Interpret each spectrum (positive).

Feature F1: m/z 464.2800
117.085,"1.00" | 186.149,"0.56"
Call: Not annotated. Retention time: 4.7 min. Collision energy 30.

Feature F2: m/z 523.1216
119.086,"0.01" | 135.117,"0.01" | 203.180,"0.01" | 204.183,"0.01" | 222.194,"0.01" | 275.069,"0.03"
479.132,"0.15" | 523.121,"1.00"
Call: C22H28KO12+; most likely C22H28O12 as [M+K]+. No structure assigned. This ion alone may not settle the call. Retention time: 6.1 min. Collision energy 30.

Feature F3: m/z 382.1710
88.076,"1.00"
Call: Best ion formula, uncertain: C15H28NO10+. Retention time: 5.6 min. Collision energy 30.

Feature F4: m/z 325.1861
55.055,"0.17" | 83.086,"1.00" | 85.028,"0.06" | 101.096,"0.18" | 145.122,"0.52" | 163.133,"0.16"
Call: Fragment formulas: 145.122 C8H17O2+, 101.096 C6H13O+, 83.086 C6H11+. C14H29O8+; most likely C14H28O8 as [M+H]+. No structure assigned. Retention time: 4.5 min. Collision energy 30.

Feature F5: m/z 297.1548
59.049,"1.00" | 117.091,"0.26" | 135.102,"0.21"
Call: Assigned ions: 135.102 C6H15O3+, 117.091 C6H13O2+, 59.049 C3H7O+. C12H25O8+; most likely C12H24O8 as [M+H]+. No structure assigned. Class: Organooxygen compounds. Retention time: 4.9 min. Collision energy 30.

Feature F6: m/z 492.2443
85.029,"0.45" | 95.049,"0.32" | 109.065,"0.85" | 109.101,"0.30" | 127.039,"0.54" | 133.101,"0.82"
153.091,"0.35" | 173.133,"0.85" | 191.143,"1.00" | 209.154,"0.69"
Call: Main product ions: 191.143 C13H19O+, 109.065 C7H9O+. C22H38NO11+; most likely C22H34O11 as [M+NH4]+. No structure assigned. Retention time: 6.4 min. Collision energy 30.

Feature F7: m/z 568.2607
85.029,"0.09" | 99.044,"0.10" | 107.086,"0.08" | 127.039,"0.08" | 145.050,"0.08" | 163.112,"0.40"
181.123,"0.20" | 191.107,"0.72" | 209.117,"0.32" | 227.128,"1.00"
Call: C24H42NO14+; most likely C24H38O14 as [M+NH4]+. No structure assigned. Retention time: 6.1 min. Collision energy 30.

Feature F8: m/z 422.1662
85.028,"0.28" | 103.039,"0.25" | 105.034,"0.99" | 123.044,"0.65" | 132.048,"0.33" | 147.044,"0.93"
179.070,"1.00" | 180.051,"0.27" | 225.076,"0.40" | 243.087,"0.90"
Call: Fragment formulas: 243.087 C11H15O6+, 225.076 C11H13O5+, 179.070 C10H11O3+, 147.044 C9H7O2+, 123.044 C7H7O2+, 105.034 C7H5O+. Ion formula C17H28NO11+; adduct and structure open. Retention time: 5.8 min. Collision energy 30.

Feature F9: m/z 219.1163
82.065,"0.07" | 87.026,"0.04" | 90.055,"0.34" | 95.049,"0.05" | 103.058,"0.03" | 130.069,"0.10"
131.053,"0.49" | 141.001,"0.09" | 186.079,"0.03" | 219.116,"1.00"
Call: Fragments: 131.053 C6H11OS+, 130.069 C6H12NS+, 95.049 C6H7O+, 90.055 C3H8NO2+, 87.026 C4H7S+, 82.065 C5H8N+. C9H19N2O2S+; most likely C9H18N2O2S as [M+H]+. No structure assigned. Class: Carboxylic acids and derivatives. Retention time: 5.9 min. Collision energy 30.

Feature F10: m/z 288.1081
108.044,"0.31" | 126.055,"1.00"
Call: Main product ions: 126.055 C6H8NO2+, 108.044 C6H6NO+. C12H18NO7+; most likely C12H17NO7 as [M+H]+. No structure assigned. Retention time: 6.5 min. Collision energy 30.

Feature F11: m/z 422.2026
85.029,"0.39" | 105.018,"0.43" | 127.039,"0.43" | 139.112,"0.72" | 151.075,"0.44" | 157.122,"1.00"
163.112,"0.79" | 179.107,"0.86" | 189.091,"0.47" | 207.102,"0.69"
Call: Assigned ions: 179.107 C11H15O2+, 163.112 C11H15O+, 157.122 C9H17O2+, 139.112 C9H15O+. Best ion formula, uncertain: C18H32NO10+. Retention time: 5.9 min. Collision energy 30.

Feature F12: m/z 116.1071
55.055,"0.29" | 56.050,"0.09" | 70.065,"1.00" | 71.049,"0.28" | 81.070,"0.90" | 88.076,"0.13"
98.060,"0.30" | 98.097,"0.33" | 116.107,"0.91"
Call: Assigned ions: 81.070 C6H9+, 70.065 C4H8N+. Ion formula C6H14NO+; adduct and structure open. Retention time: 6.5 min. Collision energy 30.

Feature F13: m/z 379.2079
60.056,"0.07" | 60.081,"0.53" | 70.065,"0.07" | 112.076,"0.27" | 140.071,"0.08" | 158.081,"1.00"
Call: Fragments: 158.081 C7H12NO3+, 60.081 C3H10N+. Best ion formula, uncertain: C16H31N2O8+. Class: Carboxylic acids and derivatives. Retention time: 5.2 min. Collision energy 30.

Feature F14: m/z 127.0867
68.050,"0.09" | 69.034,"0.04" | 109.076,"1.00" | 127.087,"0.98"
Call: Main product ions: 109.076 C6H9N2+, 69.034 C4H5O+, 68.050 C4H6N+. C6H11N2O+; most likely C6H10N2O as [M+H]+. No structure assigned. Retention time: 5.7 min. Collision energy 30.

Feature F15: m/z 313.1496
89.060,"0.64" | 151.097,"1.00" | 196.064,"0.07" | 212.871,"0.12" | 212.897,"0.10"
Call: Assigned ions: 151.097 C6H15O4+, 89.060 C4H9O2+. C12H25O9+; most likely C12H24O9 as [M+H]+. No structure assigned. Retention time: 6.6 min. Collision energy 30.
Chance of each structure for C12H24O9 [M+H]+: OCCOCCOCCOC1OC(CO)C(O)C(O)C1O (in silico) (0.20); none of these (0.80)

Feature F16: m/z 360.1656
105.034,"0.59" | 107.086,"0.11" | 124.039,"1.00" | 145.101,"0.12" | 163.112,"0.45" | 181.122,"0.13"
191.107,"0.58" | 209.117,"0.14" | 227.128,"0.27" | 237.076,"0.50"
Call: Fragments: 227.128 C12H19O4+, 191.107 C12H15O2+, 163.112 C11H15O+, 105.034 C7H5O+. Ion formula C16H26NO8+; adduct and structure open. Retention time: 6.1 min. Collision energy 30.

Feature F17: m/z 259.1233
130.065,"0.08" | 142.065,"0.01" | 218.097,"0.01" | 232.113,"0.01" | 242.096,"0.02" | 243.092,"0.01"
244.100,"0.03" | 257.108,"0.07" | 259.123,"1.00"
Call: Assigned ions: 243.092 C17H11N2+, 242.096 C18H12N+, 232.113 C17H14N+, 218.097 C16H12N+, 142.065 C10H8N+, 130.065 C9H8N+. Ion formula C18H15N2+; adduct and structure open. Retention time: 6.0 min. Collision energy 30.

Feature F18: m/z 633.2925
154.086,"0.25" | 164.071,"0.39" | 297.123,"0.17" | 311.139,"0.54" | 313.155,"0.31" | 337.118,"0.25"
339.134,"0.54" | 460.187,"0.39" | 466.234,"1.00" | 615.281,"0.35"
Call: C34H41N4O8+; most likely C34H40N4O8 as [M+H]+. No structure assigned. Class: Tetrapyrroles and derivatives. Retention time: 5.9 min. Collision energy 30.

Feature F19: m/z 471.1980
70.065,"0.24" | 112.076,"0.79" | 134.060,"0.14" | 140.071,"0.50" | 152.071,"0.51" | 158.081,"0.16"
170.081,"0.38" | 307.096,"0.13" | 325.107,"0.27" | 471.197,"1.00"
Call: Fragments: 170.081 C8H12NO3+, 152.071 C8H10NO2+, 140.071 C7H10NO2+, 112.076 C6H10NO+. Formula only (level 4): C21H30N2O10, [M+H]+. Retention time: 5.8 min. Collision energy 30.

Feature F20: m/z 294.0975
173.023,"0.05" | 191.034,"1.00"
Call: Ion formula C14H16NO6+; adduct and structure open. Retention time: 5.3 min. Collision energy 30.

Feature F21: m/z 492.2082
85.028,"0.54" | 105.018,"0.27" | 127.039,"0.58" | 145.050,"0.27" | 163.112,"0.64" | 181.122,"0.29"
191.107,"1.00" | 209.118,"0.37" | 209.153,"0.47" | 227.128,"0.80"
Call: C21H34NO12+; most likely C21H30O12 as [M+NH4]+. No structure assigned. Retention time: 6.4 min. Collision energy 30.

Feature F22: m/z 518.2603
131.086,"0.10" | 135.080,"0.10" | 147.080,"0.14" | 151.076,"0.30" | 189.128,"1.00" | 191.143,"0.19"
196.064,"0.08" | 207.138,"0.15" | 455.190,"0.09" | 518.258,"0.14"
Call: Fragment formulas: 191.143 C13H19O+, 189.128 C13H17O+, 151.076 C9H11O2+. C24H40NO11+; most likely C24H36O11 as [M+NH4]+. No structure assigned. Retention time: 6.5 min. Collision energy 30.

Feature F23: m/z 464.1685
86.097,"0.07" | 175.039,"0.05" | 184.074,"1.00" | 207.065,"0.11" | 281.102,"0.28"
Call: Fragment formulas: 281.102 C14H17O6+, 207.065 C11H11O4+, 184.074 C5H15NO4P+, 86.097 C5H12N+. C19H31NO10P+; most likely C19H30NO10P as [M+H]+. No structure assigned. Class: Glycerophospholipids. Retention time: 6.5 min. Collision energy 30.
Chance of each structure for C19H30NO10P [M+H]+: COc1cc(C=CC(=O)OC(CO)COP(=O)([O-])OCC[N+](C)(C)C)cc(OC)c1O (in silico) (0.12); COc1cc(C=CC(=O)OCC(O)COP(=O)([O-])OCC[N+](C)(C)C)cc(OC)c1O (in silico) (0.08); none of these (0.80)

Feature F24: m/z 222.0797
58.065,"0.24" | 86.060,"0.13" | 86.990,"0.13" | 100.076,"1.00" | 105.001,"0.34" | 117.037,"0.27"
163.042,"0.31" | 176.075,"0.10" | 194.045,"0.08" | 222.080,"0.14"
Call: Peaks explained: 163.042 C6H11O3S+, 117.037 C5H9OS+, 105.001 C3H5O2S+, 100.076 C5H10NO+. C8H16NO4S+; most likely C8H15NO4S as [M+H]+. No structure assigned. Class: Carboxylic acids and derivatives. Retention time: 6.0 min. Collision energy 30.

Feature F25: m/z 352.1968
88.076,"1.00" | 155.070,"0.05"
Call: Peaks explained: 155.070 C8H11O3+, 88.076 C4H10NO+. Ion formula C15H30NO8+; adduct and structure open. Retention time: 5.6 min. Collision energy 30.

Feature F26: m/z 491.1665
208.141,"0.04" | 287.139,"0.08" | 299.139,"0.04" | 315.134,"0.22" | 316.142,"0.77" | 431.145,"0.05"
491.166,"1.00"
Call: Fragment formulas: 431.145 C21H23N2O8+, 315.134 C17H19N2O4+, 299.139 C17H19N2O3+, 287.139 C16H19N2O3+. Ion C23H27N2O10+; neutral C23H26N2O10, RDBE 12; structure open. Retention time: 5.6 min. Collision energy 30.

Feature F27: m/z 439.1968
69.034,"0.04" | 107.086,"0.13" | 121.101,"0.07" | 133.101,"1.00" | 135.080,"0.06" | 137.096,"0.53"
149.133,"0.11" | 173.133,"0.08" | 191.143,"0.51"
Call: Assigned ions: 137.096 C9H13O+, 133.101 C10H13+. Ion formula C22H31O9+; adduct and structure open. Retention time: 5.7 min. Collision energy 30.

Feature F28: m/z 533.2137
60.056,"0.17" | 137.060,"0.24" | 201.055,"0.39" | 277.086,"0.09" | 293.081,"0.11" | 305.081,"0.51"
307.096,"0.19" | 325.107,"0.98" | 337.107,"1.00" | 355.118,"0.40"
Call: Formula C23H32F3N4O5P ([M+H]+), rings plus double bonds: 9. No structure assigned. Retention time: 6.2 min. Collision energy 30.

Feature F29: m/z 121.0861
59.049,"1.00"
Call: C5H13O3+; most likely C5H12O3 as [M+H]+. No structure assigned. Class: Organooxygen compounds. Retention time: 4.8 min. Collision energy 30.
Chance of each structure for C5H12O3 [M+H]+: 2-(2-Methoxyethoxy)ethanol, COCCOCCO (0.44); none of these (0.56)

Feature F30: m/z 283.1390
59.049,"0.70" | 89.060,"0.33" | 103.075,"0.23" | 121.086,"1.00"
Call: Fragment formulas: 121.086 C5H13O3+, 59.049 C3H7O+. C11H23O8+; most likely C11H22O8 as [M+H]+. No structure assigned. Retention time: 4.8 min. Collision energy 30.

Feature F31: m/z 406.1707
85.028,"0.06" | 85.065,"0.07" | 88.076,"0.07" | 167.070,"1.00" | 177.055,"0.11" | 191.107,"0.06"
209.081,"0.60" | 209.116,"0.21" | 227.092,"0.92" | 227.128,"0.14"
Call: Assigned ions: 227.092 C11H15O5+, 167.070 C9H11O3+. C17H28NO10+; most likely C17H24O10 as [M+NH4]+. No structure assigned. Class: Organooxygen compounds. Retention time: 5.6 min. Collision energy 30.
Chance of each structure for C17H24O10 [M+NH4]+: COc1cc(CCC(=O)O)cc(OC)c1OC1OC(CO)C(O)C(O)C1O (in silico) (0.16); COc1cc(CCC(=O)OC2OC(CO)C(O)C(O)C2O)cc(OC)c1O (in silico) (0.03); none of these (0.81)

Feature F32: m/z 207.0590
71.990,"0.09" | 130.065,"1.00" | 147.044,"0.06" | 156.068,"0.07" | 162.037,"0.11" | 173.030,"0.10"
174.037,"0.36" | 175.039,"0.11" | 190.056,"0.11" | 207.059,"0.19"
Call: Main product ions: 162.037 C9H8NS+, 130.065 C9H8N+, 71.990 C2H2NS+. Ion formula C10H11N2OS+; adduct and structure open. Retention time: 6.0 min. Collision energy 30.

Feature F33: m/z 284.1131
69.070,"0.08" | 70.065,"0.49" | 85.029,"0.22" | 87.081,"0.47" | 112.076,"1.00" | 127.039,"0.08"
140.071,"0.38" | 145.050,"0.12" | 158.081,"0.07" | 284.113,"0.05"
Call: Main product ions: 145.050 C6H9O4+, 140.071 C7H10NO2+, 112.076 C6H10NO+, 87.081 C5H11O+, 85.029 C4H5O2+, 70.065 C4H8N+. Ion formula C13H18NO6+; adduct and structure open. Retention time: 4.5 min. Collision energy 30.
Chance of each structure for C13H21NO8 [M+H-2H2O]+: CC(=O)N1CCCC1C(=O)OC1OC(CO)C(O)C(O)C1O (in silico) (0.11); none of these (0.89)

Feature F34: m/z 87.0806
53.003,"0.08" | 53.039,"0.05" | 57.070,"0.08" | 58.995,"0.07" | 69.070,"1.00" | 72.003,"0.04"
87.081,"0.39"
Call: Fragments: 69.070 C5H9+, 57.070 C4H9+, 53.039 C4H5+. C5H11O+; most likely C5H10O as [M+H]+. No structure assigned. Retention time: 4.6 min. Collision energy 30.
Chance of each structure for C5H10O [M+H]+: Cyclopentanol, OC1CCCC1 (0.13); 2-Methyltetrahydrofuran, CC1CCCO1 (0.05); Isoprenol, C=C(C)CCO (0.04); Tetrahydropyran, C1CCOCC1 (0.03); none of these (0.75)

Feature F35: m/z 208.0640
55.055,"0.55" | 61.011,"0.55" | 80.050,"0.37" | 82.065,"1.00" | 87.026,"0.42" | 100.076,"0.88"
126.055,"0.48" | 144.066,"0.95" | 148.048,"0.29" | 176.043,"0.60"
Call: C7H14NO4S+; most likely C7H13NO4S as [M+H]+. No structure assigned. Retention time: 5.7 min. Collision energy 30.

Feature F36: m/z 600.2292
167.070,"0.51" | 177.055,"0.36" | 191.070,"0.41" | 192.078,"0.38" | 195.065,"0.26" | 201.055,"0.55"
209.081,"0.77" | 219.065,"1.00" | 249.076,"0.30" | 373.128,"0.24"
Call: Fragment formulas: 219.065 C12H11O4+, 209.081 C11H13O4+. C27H38NO14+; most likely C27H34O14 as [M+NH4]+. No structure assigned. Retention time: 4.8 min. Collision energy 30.

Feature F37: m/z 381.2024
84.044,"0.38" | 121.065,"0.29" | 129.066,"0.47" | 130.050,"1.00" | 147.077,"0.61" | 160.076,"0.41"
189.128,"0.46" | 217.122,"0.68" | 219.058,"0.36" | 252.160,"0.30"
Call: Fragments: 217.122 C14H17O2+, 189.128 C13H17O+, 160.076 C10H10NO+, 147.077 C5H11N2O3+, 130.050 C5H8NO3+, 129.066 C5H9N2O2+. C19H29N2O6+; most likely C19H28N2O6 as [M+H]+. No structure assigned. Class: Carboxylic acids and derivatives. Retention time: 5.9 min. Collision energy 30.

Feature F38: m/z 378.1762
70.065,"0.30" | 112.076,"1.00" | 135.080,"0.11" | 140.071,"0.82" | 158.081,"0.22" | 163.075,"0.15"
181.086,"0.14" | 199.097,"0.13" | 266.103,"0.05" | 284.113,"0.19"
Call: Fragment formulas: 140.071 C7H10NO2+, 112.076 C6H10NO+, 70.065 C4H8N+. Ion formula C16H28NO9+; adduct and structure open. Class: Carboxylic acids and derivatives. Retention time: 4.5 min. Collision energy 30.

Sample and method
Organism: Arabidopsis thaliana
MS platform: Thermo Q Exactive HF hybrid Orbitrap
Method: HILIC amide, positive mode
Material: plant tissue
Data set: Arabidopsis Nit1 knockout metabolomics
